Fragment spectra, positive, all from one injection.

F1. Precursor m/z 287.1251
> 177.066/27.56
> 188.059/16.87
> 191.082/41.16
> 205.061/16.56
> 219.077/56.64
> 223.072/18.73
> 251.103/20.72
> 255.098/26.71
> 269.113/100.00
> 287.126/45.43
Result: C12H19N2O6+; most likely C12H18N2O6 as [M+H]+. No structure assigned. Eluted at 2.4 min.
Peak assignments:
287.126: precursor
269.113: C12H17N2O5+ (loss of H2O)
255.098: C11H15N2O5+ (loss of CH4O)
251.103: C12H15N2O4+ (loss of 2 H2O)
223.072: C10H11N2O4+ (loss of C2H8O2)
219.077: C11H11N2O3+ (loss of CH8O3)
205.061: C10H9N2O3+ (loss of C2H10O3)
191.082: C10H11N2O2+ (loss of C2H8O4)
188.059: C10H8N2O2+•
177.066: C9H9N2O2+

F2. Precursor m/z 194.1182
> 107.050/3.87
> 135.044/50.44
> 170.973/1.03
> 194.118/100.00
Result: Composition C11H16NO2+; not identified further. Eluted at 2.3 min.
Peak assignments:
194.118: precursor
135.044: C8H7O2+ (loss of C3H9N)
107.050: C7H7O+ (loss of C4H9NO)

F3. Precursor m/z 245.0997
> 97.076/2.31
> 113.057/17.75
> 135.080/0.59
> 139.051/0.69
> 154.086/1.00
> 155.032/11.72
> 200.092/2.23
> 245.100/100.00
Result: C9H18NaO6+; most likely C9H18O6 as [M+Na]+. No structure assigned. Eluted at 2.3 min.
Peak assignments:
245.100: precursor
155.032: C5H8NaO4+ (loss of C4H10O2)
113.057: C4H10NaO2+

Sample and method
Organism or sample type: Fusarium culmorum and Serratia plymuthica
Mass spectrometer: Q-Exactive
Preparation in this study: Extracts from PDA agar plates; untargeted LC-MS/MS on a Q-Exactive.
Treatment: co-culture interaction zone
Medium: PDA agar
Dataset: Fusarium - Serratia Interaction
Tags: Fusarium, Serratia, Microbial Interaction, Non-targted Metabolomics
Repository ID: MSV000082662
